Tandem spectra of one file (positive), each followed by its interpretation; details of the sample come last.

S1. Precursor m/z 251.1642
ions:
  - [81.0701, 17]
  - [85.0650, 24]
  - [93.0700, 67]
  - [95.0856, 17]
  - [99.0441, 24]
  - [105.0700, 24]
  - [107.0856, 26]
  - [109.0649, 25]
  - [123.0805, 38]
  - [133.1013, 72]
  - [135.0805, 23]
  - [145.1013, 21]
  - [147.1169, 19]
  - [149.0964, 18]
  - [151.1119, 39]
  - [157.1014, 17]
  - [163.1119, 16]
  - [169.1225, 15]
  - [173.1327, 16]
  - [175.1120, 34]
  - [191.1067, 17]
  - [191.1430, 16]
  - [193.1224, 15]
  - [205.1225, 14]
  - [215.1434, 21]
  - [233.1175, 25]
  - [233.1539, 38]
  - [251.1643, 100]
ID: The ion is C15H23O3+. Confidence 1.00. Observed at 378 s.
Fragment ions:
  251.1643 C15H23O3+ (precursor)
  233.1539 C15H21O2+ (H2O lost)
  215.1434 C15H19O+ (2 H2O lost)
  205.1225 C13H17O2+ (C2H6O lost)
  193.1224 C12H17O2+ (C3H6O lost)
  191.1430 C13H19O+ (C2H4O2 lost)
  191.1067 C12H15O2+ (C3H8O lost)
  175.1120 C12H15O+ (C3H8O2 lost)
  173.1327 C13H17+ (C2H6O3 lost)
  169.1225 C10H17O2+ (C5H6O lost)
  163.1119 C11H15O+ (C4H8O2 lost)
  157.1014 C12H13+ (C3H10O3 lost)
  151.1119 C10H15O+
  149.0964 C10H13O+
  147.1169 C11H15+
  145.1013 C11H13+
  135.0805 C9H11O+
  133.1013 C10H13+
  123.0805 C8H11O+
  109.0649 C7H9O+
  107.0856 C8H11+
  105.0700 C8H9+
  99.0441 C5H7O2+
  95.0856 C7H11+
  93.0700 C7H9+
  85.0650 C5H9O+
  81.0701 C6H9+

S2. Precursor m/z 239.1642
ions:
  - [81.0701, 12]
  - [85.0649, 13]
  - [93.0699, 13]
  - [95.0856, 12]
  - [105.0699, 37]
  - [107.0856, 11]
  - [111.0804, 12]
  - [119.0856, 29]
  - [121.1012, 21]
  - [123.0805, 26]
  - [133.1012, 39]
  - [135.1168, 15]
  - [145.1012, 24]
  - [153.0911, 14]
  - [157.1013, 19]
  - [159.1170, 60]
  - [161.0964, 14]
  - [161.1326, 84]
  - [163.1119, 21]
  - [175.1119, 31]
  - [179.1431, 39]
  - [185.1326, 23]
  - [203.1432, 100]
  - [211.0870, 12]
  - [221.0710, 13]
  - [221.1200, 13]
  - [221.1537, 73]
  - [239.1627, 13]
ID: Ion C14H23O3+, likely [M+H]+ of C14H22O3; structure open. Confidence 0.73. Observed at 378 s.
Fragment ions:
  239.1627 C14H23O3+ (precursor)
  221.1537 C14H21O2+ (H2O lost)
  203.1432 C14H19O+ (2 H2O lost)
  185.1326 C14H17+ (3 H2O lost)
  179.1431 C12H19O+ (C2H4O2 lost)
  175.1119 C12H15O+ (C2H8O2 lost)
  163.1119 C11H15O+ (C3H8O2 lost)
  161.1326 C12H17+ (C2H6O3 lost)
  161.0964 C11H13O+ (C3H10O2 lost)
  159.1170 C12H15+ (C2H8O3 lost)
  157.1013 C12H13+ (C2H10O3 lost)
  153.0911 C9H13O2+ (C5H10O lost)
  145.1012 C11H13+ (C3H10O3 lost)
  135.1168 C10H15+
  133.1012 C10H13+
  123.0805 C8H11O+
  121.1012 C9H13+
  119.0856 C9H11+
  111.0804 C7H11O+
  107.0856 C8H11+
  105.0699 C8H9+
  95.0856 C7H11+
  93.0699 C7H9+
  85.0649 C5H9O+
  81.0701 C6H9+

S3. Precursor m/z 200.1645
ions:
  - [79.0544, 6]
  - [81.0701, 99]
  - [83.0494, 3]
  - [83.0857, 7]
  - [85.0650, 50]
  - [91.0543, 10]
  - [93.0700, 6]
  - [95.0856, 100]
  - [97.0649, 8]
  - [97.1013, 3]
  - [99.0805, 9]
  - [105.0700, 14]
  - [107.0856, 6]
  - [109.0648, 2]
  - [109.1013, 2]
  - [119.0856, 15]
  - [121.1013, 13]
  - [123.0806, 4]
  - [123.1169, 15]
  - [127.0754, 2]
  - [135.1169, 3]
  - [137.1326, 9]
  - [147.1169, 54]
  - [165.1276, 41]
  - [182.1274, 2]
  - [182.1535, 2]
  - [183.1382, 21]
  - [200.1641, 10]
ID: The ion is C11H22NO2+. Confidence 0.96. Observed at 380 s.
Fragment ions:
  200.1641 C11H22NO2+ (precursor)
  183.1382 C11H19O2+ (NH3 lost)
  165.1276 C11H17O+ (H2O + NH3 lost)
  147.1169 C11H15+ (2 H2O + NH3 lost)
  137.1326 C10H17+ (CH5NO2 lost)
  123.1169 C9H15+ (C2H7NO2 lost)
  123.0806 C8H11O+ (C3H11NO lost)
  121.1013 C9H13+ (C2H9NO2 lost)
  119.0856 C9H11+ (C2H11NO2 lost)
  107.0856 C8H11+ (C3H11NO2 lost)
  105.0700 C8H9+ (C3H13NO2 lost)
  99.0805 C6H11O+
  97.0649 C6H9O+
  95.0856 C7H11+
  93.0700 C7H9+
  91.0543 C7H7+
  85.0650 C5H9O+
  83.0857 C6H11+
  81.0701 C6H9+
  79.0544 C6H7+

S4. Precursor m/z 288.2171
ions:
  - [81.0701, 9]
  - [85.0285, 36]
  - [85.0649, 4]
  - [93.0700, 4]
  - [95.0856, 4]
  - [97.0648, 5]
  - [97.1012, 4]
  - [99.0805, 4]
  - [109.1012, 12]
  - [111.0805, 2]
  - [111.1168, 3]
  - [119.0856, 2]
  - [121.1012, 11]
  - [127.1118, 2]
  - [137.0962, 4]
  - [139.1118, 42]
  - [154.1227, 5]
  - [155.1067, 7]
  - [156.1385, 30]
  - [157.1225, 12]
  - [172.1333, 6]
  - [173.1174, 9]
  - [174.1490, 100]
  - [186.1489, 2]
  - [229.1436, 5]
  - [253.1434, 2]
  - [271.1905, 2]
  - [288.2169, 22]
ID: The ion is C15H30NO4+. Confidence 0.99. Observed at 382 s.
Fragment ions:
  288.2169 C15H30NO4+ (precursor)
  229.1436 C12H21O4+ (C3H9N lost)
  174.1490 C9H20NO2+
  173.1174 C9H17O3+
  172.1333 C9H18NO2+
  157.1225 C9H17O2+
  156.1385 C9H18NO+
  155.1067 C9H15O2+
  154.1227 C9H16NO+
  139.1118 C9H15O+
  137.0962 C9H13O+
  121.1012 C9H13+
  109.1012 C8H13+
  99.0805 C6H11O+
  97.1012 C7H13+
  97.0648 C6H9O+
  93.0700 C7H9+
  85.0649 C5H9O+
  85.0285 C4H5O2+
  81.0701 C6H9+

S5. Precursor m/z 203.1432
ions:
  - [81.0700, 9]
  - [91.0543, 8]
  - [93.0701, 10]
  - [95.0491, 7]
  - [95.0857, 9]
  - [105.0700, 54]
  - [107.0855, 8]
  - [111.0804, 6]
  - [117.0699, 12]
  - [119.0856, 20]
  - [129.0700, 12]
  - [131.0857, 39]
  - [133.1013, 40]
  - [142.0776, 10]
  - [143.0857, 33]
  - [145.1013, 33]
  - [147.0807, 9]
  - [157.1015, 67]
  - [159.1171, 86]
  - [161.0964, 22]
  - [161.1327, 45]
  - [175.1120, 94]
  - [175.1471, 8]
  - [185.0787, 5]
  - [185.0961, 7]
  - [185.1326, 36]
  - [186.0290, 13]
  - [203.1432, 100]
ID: The ion is C14H19O+. Confidence 1.00. Observed at 384 s.
Fragment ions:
  203.1432 C14H19O+ (precursor)
  185.1326 C14H17+ (H2O lost)
  175.1120 C12H15O+ (C2H4 lost)
  161.1327 C12H17+ (C2H2O lost)
  161.0964 C11H13O+ (C3H6 lost)
  159.1171 C12H15+ (C2H4O lost)
  157.1015 C12H13+ (C2H6O lost)
  147.0807 C10H11O+ (C4H8 lost)
  145.1013 C11H13+ (C3H6O lost)
  143.0857 C11H11+ (C3H8O lost)
  142.0776 C11H10+•
  133.1013 C10H13+ (C4H6O lost)
  131.0857 C10H11+ (C4H8O lost)
  129.0700 C10H9+ (C4H10O lost)
  119.0856 C9H11+ (C5H8O lost)
  117.0699 C9H9+ (C5H10O lost)
  111.0804 C7H11O+ (C7H8 lost)
  107.0855 C8H11+ (C6H8O lost)
  105.0700 C8H9+ (C6H10O lost)
  95.0857 C7H11+
  95.0491 C6H7O+
  93.0701 C7H9+
  91.0543 C7H7+
  81.0700 C6H9+

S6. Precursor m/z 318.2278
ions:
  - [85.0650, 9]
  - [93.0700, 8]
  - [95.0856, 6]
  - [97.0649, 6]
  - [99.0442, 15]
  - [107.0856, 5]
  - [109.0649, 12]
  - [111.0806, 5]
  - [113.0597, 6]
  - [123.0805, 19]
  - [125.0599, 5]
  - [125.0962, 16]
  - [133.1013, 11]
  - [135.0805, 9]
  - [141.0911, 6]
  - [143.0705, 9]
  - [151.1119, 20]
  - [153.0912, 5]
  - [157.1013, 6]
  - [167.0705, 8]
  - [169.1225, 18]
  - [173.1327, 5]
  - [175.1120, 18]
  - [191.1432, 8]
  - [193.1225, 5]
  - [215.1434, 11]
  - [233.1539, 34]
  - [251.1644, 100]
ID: Ion C16H32NO5+, likely [M+NH4]+ of C16H28O5; structure open. Confidence 0.91. Observed at 387 s.
Fragment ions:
  251.1644 C15H23O3+ (CH9NO2 lost)
  233.1539 C15H21O2+ (CH11NO3 lost)
  215.1434 C15H19O+
  191.1432 C13H19O+
  173.1327 C13H17+
  169.1225 C10H17O2+
  167.0705 C9H11O3+
  157.1013 C12H13+
  153.0912 C9H13O2+
  151.1119 C10H15O+
  143.0705 C7H11O3+
  141.0911 C8H13O2+
  135.0805 C9H11O+
  133.1013 C10H13+
  125.0962 C8H13O+
  125.0599 C7H9O2+
  123.0805 C8H11O+
  113.0597 C6H9O2+
  111.0806 C7H11O+
  109.0649 C7H9O+
  107.0856 C8H11+
  99.0442 C5H7O2+
  97.0649 C6H9O+
  95.0856 C7H11+
  93.0700 C7H9+
  85.0650 C5H9O+

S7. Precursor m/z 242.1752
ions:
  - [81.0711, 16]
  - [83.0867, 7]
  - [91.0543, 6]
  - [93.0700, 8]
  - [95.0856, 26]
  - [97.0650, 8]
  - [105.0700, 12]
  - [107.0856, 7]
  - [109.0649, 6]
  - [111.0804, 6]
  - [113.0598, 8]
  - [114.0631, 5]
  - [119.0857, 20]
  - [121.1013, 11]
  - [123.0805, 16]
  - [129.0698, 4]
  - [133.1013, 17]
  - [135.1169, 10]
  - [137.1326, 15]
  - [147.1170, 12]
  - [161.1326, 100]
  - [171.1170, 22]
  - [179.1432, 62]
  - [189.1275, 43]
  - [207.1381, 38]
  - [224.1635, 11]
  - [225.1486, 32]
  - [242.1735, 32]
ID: The ion is C13H24NO3+. Confidence 0.99. Observed at 387 s.
Fragment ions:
  242.1735 C13H24NO3+ (precursor)
  225.1486 C13H21O3+ (NH3 lost)
  207.1381 C13H19O2+ (H2O + NH3 lost)
  189.1275 C13H17O+ (2 H2O + NH3 lost)
  179.1432 C12H19O+ (CH5NO2 lost)
  171.1170 C13H15+ (H9NO3 lost)
  161.1326 C12H17+ (CH7NO3 lost)
  147.1170 C11H15+ (C2H9NO3 lost)
  137.1326 C10H17+
  135.1169 C10H15+
  133.1013 C10H13+
  129.0698 C10H9+
  123.0805 C8H11O+
  121.1013 C9H13+
  119.0857 C9H11+
  113.0598 C6H9O2+
  111.0804 C7H11O+
  109.0649 C7H9O+
  107.0856 C8H11+
  105.0700 C8H9+
  97.0650 C6H9O+
  95.0856 C7H11+
  93.0700 C7H9+
  91.0543 C7H7+

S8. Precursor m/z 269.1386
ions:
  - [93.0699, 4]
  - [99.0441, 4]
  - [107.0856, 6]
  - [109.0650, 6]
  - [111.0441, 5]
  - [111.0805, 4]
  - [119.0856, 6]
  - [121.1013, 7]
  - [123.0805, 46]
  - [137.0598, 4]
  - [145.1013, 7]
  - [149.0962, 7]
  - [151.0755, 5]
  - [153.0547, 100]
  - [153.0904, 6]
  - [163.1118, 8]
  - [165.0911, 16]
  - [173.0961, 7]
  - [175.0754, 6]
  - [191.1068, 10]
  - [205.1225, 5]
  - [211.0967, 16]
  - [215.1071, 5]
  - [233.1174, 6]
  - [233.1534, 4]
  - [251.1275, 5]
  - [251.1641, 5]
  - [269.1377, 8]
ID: The ion is C14H21O5+. Confidence 0.94. Observed at 388 s.
Fragment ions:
  269.1377 C14H21O5+ (precursor)
  251.1275 C14H19O4+ (H2O lost)
  233.1174 C14H17O3+ (2 H2O lost)
  215.1071 C14H15O2+ (3 H2O lost)
  211.0967 C11H15O4+ (C3H6O lost)
  205.1225 C13H17O2+ (CH2O2 + H2O lost)
  191.1068 C12H15O2+ (C2H6O3 lost)
  175.0754 C11H11O2+ (C3H10O3 lost)
  173.0961 C12H13O+ (C2H8O4 lost)
  165.0911 C10H13O2+
  163.1118 C11H15O+
  153.0904 C9H13O2+
  153.0547 C8H9O3+
  151.0755 C9H11O2+
  149.0962 C10H13O+
  145.1013 C11H13+
  137.0598 C8H9O2+
  123.0805 C8H11O+
  121.1013 C9H13+
  119.0856 C9H11+
  111.0805 C7H11O+
  111.0441 C6H7O2+
  109.0650 C7H9O+
  107.0856 C8H11+
  99.0441 C5H7O2+

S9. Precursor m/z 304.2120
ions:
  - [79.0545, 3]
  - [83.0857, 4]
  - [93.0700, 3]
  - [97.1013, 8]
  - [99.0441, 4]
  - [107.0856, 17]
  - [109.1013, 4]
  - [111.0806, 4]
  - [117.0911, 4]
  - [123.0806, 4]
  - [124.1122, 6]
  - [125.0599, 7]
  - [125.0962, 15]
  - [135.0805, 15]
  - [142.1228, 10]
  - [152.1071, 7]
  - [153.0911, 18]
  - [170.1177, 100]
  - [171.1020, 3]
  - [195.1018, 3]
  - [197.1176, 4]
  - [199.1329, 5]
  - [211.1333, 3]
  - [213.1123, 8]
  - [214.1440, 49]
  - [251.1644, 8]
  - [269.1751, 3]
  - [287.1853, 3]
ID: The ion is C15H30NO5+. Likely class: Fatty Acyls. Confidence 0.98. Observed at 389 s.
Fragment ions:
  251.1644 C15H23O3+ (2 H2O + NH3 lost)
  214.1440 C11H20NO3+ (C4H10O2 lost)
  199.1329 C11H19O3+
  170.1177 C9H16NO2+
  153.0911 C9H13O2+
  152.1071 C9H14NO+
  142.1228 C8H16NO+
  135.0805 C9H11O+
  125.0962 C8H13O+
  125.0599 C7H9O2+
  124.1122 C8H14N+
  123.0806 C8H11O+
  111.0806 C7H11O+
  107.0856 C8H11+
  97.1013 C7H13+

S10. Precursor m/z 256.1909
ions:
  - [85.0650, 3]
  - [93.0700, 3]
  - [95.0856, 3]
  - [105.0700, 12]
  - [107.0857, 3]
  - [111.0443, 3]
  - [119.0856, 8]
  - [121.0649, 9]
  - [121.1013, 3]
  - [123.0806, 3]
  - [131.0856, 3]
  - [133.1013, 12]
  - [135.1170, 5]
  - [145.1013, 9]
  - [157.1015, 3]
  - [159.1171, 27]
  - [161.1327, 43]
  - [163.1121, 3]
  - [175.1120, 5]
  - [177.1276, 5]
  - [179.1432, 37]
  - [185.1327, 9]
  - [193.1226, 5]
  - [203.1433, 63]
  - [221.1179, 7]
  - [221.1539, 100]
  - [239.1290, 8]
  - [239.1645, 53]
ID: Ion C14H26NO3+, likely [M+NH4]+ of C14H22O3; structure open. Confidence 0.99. Observed at 391 s.
Fragment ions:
  239.1645 C14H23O3+ (NH3 lost)
  221.1539 C14H21O2+ (H2O + NH3 lost)
  203.1433 C14H19O+ (2 H2O + NH3 lost)
  193.1226 C12H17O2+ (C2H9NO lost)
  185.1327 C14H17+ (H9NO3 lost)
  179.1432 C12H19O+ (C2H7NO2 lost)
  177.1276 C12H17O+ (C2H9NO2 lost)
  175.1120 C12H15O+ (C2H11NO2 lost)
  161.1327 C12H17+ (C2H9NO3 lost)
  159.1171 C12H15+ (C2H11NO3 lost)
  145.1013 C11H13+
  135.1170 C10H15+
  133.1013 C10H13+
  121.0649 C8H9O+
  119.0856 C9H11+
  105.0700 C8H9+

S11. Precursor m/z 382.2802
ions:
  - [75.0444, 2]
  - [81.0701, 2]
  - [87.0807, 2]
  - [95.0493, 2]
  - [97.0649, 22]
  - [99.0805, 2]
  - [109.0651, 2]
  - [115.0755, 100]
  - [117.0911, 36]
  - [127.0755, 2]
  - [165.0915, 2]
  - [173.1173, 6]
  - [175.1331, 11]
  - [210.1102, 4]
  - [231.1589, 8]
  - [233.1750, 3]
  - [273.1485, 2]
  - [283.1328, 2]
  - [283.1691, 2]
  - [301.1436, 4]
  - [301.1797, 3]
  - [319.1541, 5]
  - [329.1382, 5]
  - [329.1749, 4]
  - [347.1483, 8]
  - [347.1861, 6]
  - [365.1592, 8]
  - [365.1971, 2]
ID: Ion C18H40NO7+, likely [M+NH4]+ of C18H36O7; structure open. Likely class: Organooxygen compounds. Confidence 0.96. Observed at 392 s.
Possible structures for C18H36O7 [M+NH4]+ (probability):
  CC(O)COC(C)COC(C)COC(C)COC(C)COCC1CO1 (in silico), p=0.07
  CC(O)COC(C)COCC(C)OCC(C)OCC1COC(C)(C)O1, p=0.04
  CC(=O)COCC(C)OCC(C)OCC(C)OCC(C)OCC(C)O (in silico), p=0.03
  none of these, p=0.86
Fragment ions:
  175.1331 C9H19O3+
  173.1173 C9H17O3+
  117.0911 C6H13O2+
  115.0755 C6H11O2+
  97.0649 C6H9O+

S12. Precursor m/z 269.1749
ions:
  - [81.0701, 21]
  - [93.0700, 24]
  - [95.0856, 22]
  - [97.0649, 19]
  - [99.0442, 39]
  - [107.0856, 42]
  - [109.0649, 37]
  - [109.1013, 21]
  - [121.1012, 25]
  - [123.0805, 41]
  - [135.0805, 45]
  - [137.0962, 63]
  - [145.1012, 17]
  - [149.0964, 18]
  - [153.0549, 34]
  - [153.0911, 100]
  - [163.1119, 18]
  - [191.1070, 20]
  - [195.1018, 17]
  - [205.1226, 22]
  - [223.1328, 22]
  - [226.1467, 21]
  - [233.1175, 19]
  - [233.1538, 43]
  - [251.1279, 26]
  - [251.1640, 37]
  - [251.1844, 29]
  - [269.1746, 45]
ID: The ion is C15H25O4+. Confidence 1.00. Observed at 393 s.
Fragment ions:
  269.1746 C15H25O4+ (precursor)
  251.1640 C15H23O3+ (H2O lost)
  233.1538 C15H21O2+ (2 H2O lost)
  223.1328 C13H19O3+ (C2H6O lost)
  205.1226 C13H17O2+ (C2H8O2 lost)
  195.1018 C11H15O3+ (C4H10O lost)
  191.1070 C12H15O2+ (C3H10O2 lost)
  163.1119 C11H15O+
  153.0911 C9H13O2+
  153.0549 C8H9O3+
  149.0964 C10H13O+
  145.1012 C11H13+
  137.0962 C9H13O+
  135.0805 C9H11O+
  123.0805 C8H11O+
  121.1012 C9H13+
  109.1013 C8H13+
  109.0649 C7H9O+
  107.0856 C8H11+
  99.0442 C5H7O2+
  97.0649 C6H9O+
  95.0856 C7H11+
  93.0700 C7H9+
  81.0701 C6H9+

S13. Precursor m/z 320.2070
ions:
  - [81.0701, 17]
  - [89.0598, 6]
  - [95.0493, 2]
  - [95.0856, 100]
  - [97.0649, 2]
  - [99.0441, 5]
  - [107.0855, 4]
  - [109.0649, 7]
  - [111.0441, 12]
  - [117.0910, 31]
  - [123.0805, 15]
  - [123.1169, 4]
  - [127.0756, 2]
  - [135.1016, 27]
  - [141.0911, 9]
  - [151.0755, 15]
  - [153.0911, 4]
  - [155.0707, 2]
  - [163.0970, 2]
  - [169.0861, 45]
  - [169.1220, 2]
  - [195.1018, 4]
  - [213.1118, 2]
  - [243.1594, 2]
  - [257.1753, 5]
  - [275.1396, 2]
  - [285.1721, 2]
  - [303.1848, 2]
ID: Ion C15H30NO6+, likely [M+NH4]+ of C15H26O6; structure open. Confidence 0.99. Observed at 393 s.
Fragment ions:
  257.1753 C14H25O4+ (CH5NO2 lost)
  169.0861 C9H13O3+
  153.0911 C9H13O2+
  151.0755 C9H11O2+
  141.0911 C8H13O2+
  135.1016 C6H15O3+
  123.1169 C9H15+
  123.0805 C8H11O+
  117.0910 C6H13O2+
  111.0441 C6H7O2+
  109.0649 C7H9O+
  99.0441 C5H7O2+
  95.0856 C7H11+
  89.0598 C4H9O2+
  81.0701 C6H9+

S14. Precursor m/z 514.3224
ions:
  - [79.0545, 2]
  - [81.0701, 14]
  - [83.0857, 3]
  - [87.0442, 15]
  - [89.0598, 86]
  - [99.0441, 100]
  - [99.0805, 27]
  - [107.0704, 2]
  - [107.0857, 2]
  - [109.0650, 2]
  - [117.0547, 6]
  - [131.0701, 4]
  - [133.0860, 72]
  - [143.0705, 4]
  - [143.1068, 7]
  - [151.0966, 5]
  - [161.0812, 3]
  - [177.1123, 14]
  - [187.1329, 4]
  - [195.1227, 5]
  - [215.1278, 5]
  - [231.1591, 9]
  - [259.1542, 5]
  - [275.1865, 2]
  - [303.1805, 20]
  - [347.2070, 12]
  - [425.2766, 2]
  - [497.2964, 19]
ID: Ion C23H48NO11+, likely [M+NH4]+ of C23H44O11; structure open. Confidence 0.96. Observed at 394 s.
Fragment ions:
  497.2964 C23H45O11+ (NH3 lost)
  259.1542 C13H23O5+
  231.1591 C12H23O4+
  215.1278 C11H19O4+
  195.1227 C8H19O5+
  177.1123 C8H17O4+
  151.0966 C6H15O4+
  143.1068 C8H15O2+
  133.0860 C6H13O3+
  117.0547 C5H9O3+
  99.0805 C6H11O+
  99.0441 C5H7O2+
  89.0598 C4H9O2+
  87.0442 C4H7O2+
  81.0701 C6H9+

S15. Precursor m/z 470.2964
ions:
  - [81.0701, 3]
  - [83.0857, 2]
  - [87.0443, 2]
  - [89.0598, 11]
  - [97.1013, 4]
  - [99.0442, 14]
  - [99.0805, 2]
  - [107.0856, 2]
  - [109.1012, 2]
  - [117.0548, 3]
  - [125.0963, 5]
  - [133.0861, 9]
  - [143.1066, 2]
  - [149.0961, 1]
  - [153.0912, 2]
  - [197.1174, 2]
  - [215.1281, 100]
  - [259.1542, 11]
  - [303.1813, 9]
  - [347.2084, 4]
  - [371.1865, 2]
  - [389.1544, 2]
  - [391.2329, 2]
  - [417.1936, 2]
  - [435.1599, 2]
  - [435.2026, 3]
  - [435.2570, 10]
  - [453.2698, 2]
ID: Ion C21H44NO10+, likely [M+NH4]+ of C21H40O10; structure open. Confidence 0.95. Observed at 394 s.
Fragment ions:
  215.1281 C11H19O4+
  133.0861 C6H13O3+
  125.0963 C8H13O+
  99.0442 C5H7O2+
  97.1013 C7H13+
  89.0598 C4H9O2+

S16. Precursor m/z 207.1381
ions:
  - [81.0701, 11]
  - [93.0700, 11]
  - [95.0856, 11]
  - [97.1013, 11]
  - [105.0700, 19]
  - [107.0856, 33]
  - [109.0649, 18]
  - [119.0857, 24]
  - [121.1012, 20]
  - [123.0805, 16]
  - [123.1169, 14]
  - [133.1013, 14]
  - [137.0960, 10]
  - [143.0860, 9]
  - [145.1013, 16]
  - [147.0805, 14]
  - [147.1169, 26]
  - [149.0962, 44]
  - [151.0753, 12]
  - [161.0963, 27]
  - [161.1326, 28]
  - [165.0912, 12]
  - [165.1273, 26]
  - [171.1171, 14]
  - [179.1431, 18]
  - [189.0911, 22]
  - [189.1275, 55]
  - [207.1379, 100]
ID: The ion is C13H19O2+. Confidence 1.00. Observed at 394 s.
Fragment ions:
  207.1379 C13H19O2+ (precursor)
  189.1275 C13H17O+ (H2O lost)
  179.1431 C12H19O+ (CO lost)
  171.1171 C13H15+ (2 H2O lost)
  165.1273 C11H17O+ (C2H2O lost)
  165.0912 C10H13O2+ (C3H6 lost)
  161.1326 C12H17+ (CH2O2 lost)
  161.0963 C11H13O+ (C2H6O lost)
  151.0753 C9H11O2+ (C4H8 lost)
  149.0962 C10H13O+ (C3H6O lost)
  147.1169 C11H15+ (C2H4O2 lost)
  147.0805 C10H11O+ (C3H8O lost)
  145.1013 C11H13+ (C2H6O2 lost)
  143.0860 C11H11+ (C2H8O2 lost)
  137.0960 C9H13O+ (C4H6O lost)
  133.1013 C10H13+ (C3H6O2 lost)
  123.1169 C9H15+ (C4H4O2 lost)
  123.0805 C8H11O+ (C5H8O lost)
  121.1012 C9H13+ (C4H6O2 lost)
  119.0857 C9H11+ (C4H8O2 lost)
  109.0649 C7H9O+ (C6H10O lost)
  107.0856 C8H11+
  105.0700 C8H9+
  97.1013 C7H13+
  95.0856 C7H11+
  93.0700 C7H9+
  81.0701 C6H9+

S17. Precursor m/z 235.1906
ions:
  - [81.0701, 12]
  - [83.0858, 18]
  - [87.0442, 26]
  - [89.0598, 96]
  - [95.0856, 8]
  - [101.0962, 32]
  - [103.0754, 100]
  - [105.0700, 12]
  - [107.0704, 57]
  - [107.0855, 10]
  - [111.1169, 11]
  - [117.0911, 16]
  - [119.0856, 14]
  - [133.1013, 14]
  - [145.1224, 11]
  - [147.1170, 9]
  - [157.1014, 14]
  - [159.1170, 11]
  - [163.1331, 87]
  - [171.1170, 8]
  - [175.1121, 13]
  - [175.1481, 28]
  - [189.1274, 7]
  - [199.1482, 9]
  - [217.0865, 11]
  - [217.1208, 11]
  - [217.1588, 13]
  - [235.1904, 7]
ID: Ion C12H27O4+, likely [M+H]+ of C12H26O4; structure open. Confidence 0.75. Observed at 395 s.
Fragment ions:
  235.1904 C12H27O4+ (precursor)
  163.1331 C8H19O3+ (C4H8O lost)
  147.1170 C11H15+ (CH12O4 lost)
  145.1224 C8H17O2+ (C4H10O2 lost)
  133.1013 C10H13+
  119.0856 C9H11+
  117.0911 C6H13O2+
  111.1169 C8H15+
  107.0855 C8H11+
  107.0704 C4H11O3+
  105.0700 C8H9+
  103.0754 C5H11O2+
  101.0962 C6H13O+
  95.0856 C7H11+
  89.0598 C4H9O2+
  87.0442 C4H7O2+
  83.0858 C6H11+
  81.0701 C6H9+

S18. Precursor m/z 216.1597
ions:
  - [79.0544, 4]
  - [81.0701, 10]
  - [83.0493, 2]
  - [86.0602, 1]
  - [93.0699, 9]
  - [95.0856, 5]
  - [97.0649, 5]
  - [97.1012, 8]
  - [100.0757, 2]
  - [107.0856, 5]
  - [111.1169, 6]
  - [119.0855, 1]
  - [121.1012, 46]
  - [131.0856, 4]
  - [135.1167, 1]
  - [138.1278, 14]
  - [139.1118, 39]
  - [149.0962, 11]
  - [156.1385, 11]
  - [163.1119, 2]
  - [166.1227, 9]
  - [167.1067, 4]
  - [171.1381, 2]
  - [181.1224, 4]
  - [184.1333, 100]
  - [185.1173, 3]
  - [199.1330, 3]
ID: Ion C11H22NO3+, likely [M+H]+ of C11H21NO3; structure open. Likely class: Fatty Acyls. Confidence 1.00. Observed at 396 s.
Fragment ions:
  184.1333 C10H18NO2+ (CH4O lost)
  181.1224 C11H17O2+ (H2O + NH3 lost)
  167.1067 C10H15O2+ (CH7NO lost)
  166.1227 C10H16NO+ (CH6O2 lost)
  156.1385 C9H18NO+ (C2H4O2 lost)
  149.0962 C10H13O+ (CH9NO2 lost)
  139.1118 C9H15O+ (C2H7NO2 lost)
  138.1278 C9H16N+ (C2H6O3 lost)
  131.0856 C10H11+ (CH11NO3 lost)
  121.1012 C9H13+ (C2H9NO3 lost)
  111.1169 C8H15+
  107.0856 C8H11+
  97.1012 C7H13+
  97.0649 C6H9O+
  95.0856 C7H11+
  93.0699 C7H9+
  81.0701 C6H9+

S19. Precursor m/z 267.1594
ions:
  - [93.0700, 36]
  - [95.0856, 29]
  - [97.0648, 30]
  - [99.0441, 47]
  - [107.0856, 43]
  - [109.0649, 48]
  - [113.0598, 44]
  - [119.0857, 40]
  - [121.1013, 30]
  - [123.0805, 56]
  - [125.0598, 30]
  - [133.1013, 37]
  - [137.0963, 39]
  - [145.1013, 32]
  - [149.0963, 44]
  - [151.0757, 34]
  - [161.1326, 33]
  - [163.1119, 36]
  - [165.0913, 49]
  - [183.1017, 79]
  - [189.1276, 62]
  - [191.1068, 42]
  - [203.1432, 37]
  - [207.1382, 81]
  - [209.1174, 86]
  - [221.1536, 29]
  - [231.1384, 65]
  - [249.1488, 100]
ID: The ion is C15H23O4+. Confidence 1.00. Observed at 396 s.
Fragment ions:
  249.1488 C15H21O3+ (H2O lost)
  231.1384 C15H19O2+ (2 H2O lost)
  221.1536 C14H21O2+ (CH2O2 lost)
  209.1174 C12H17O3+ (C3H6O lost)
  207.1382 C13H19O2+ (C2H4O2 lost)
  203.1432 C14H19O+ (CH2O2 + H2O lost)
  191.1068 C12H15O2+ (C3H8O2 lost)
  189.1276 C13H17O+ (C2H6O3 lost)
  183.1017 C10H15O3+ (C5H8O lost)
  165.0913 C10H13O2+
  163.1119 C11H15O+
  161.1326 C12H17+
  151.0757 C9H11O2+
  149.0963 C10H13O+
  145.1013 C11H13+
  137.0963 C9H13O+
  133.1013 C10H13+
  125.0598 C7H9O2+
  123.0805 C8H11O+
  121.1013 C9H13+
  119.0857 C9H11+
  113.0598 C6H9O2+
  109.0649 C7H9O+
  107.0856 C8H11+
  99.0441 C5H7O2+
  97.0648 C6H9O+
  95.0856 C7H11+
  93.0700 C7H9+

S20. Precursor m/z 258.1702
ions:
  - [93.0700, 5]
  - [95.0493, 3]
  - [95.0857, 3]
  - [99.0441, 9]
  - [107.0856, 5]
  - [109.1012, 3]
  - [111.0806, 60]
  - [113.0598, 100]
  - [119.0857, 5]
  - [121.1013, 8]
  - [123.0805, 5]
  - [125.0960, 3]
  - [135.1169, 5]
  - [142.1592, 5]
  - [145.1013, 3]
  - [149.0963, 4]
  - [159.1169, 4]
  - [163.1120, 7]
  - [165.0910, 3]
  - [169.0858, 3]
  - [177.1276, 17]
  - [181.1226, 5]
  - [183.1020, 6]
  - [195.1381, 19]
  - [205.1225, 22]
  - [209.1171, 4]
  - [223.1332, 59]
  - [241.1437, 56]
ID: The ion is C13H24NO4+. Confidence 1.00. Observed at 397 s.
Fragment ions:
  241.1437 C13H21O4+ (NH3 lost)
  223.1332 C13H19O3+ (H2O + NH3 lost)
  205.1225 C13H17O2+ (2 H2O + NH3 lost)
  195.1381 C12H19O2+ (CH5NO2 lost)
  183.1020 C10H15O3+ (C3H9NO lost)
  181.1226 C11H17O2+ (C2H7NO2 lost)
  177.1276 C12H17O+ (CH7NO3 lost)
  163.1120 C11H15O+ (C2H9NO3 lost)
  149.0963 C10H13O+
  135.1169 C10H15+
  123.0805 C8H11O+
  121.1013 C9H13+
  119.0857 C9H11+
  113.0598 C6H9O2+
  111.0806 C7H11O+
  107.0856 C8H11+
  99.0441 C5H7O2+
  93.0700 C7H9+

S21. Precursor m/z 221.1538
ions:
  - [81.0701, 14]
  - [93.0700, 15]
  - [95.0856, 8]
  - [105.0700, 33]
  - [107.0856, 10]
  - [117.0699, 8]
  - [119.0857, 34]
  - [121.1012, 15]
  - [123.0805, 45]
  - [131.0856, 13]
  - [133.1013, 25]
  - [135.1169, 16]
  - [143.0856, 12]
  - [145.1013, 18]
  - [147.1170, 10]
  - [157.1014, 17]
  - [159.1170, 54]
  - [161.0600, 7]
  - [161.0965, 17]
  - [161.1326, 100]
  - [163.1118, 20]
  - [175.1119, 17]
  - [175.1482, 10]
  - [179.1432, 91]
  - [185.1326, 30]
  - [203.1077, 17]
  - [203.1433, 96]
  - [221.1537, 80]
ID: The ion is C14H21O2+. Confidence 0.99. Observed at 397 s.
Fragment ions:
  221.1537 C14H21O2+ (precursor)
  203.1433 C14H19O+ (H2O lost)
  185.1326 C14H17+ (2 H2O lost)
  179.1432 C12H19O+ (C2H2O lost)
  175.1482 C13H19+ (CH2O2 lost)
  175.1119 C12H15O+ (C2H6O lost)
  163.1118 C11H15O+ (C3H6O lost)
  161.1326 C12H17+ (C2H4O2 lost)
  161.0965 C11H13O+ (C3H8O lost)
  159.1170 C12H15+ (C2H6O2 lost)
  157.1014 C12H13+ (C2H8O2 lost)
  147.1170 C11H15+ (C3H6O2 lost)
  145.1013 C11H13+ (C3H8O2 lost)
  143.0856 C11H11+ (C3H10O2 lost)
  135.1169 C10H15+ (C4H6O2 lost)
  133.1013 C10H13+ (C4H8O2 lost)
  131.0856 C10H11+ (C4H10O2 lost)
  123.0805 C8H11O+ (C6H10O lost)
  121.1012 C9H13+
  119.0857 C9H11+
  117.0699 C9H9+
  107.0856 C8H11+
  105.0700 C8H9+
  95.0856 C7H11+
  93.0700 C7H9+
  81.0701 C6H9+

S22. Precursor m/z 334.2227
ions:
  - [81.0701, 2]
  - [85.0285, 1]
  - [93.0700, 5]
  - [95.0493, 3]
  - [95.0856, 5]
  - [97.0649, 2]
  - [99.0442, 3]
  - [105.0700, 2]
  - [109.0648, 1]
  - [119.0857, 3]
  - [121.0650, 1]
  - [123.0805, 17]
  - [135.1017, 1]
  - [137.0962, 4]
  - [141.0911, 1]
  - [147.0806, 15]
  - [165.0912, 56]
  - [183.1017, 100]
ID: The ion is C16H32NO6+. Confidence 0.98. Observed at 397 s.
Fragment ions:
  183.1017 C10H15O3+
  165.0912 C10H13O2+
  147.0806 C10H11O+
  123.0805 C8H11O+
  95.0856 C7H11+
  93.0700 C7H9+

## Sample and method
Source given for the study: environmental samples
Mass spectrometer: Q Exactive
Study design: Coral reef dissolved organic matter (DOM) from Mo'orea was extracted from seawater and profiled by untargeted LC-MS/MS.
Material: seawater DOM (PPL extract)
Setting: coral reef, Mo'orea
Method: Q Exactive LC-MS/MS, PPL extract
Project: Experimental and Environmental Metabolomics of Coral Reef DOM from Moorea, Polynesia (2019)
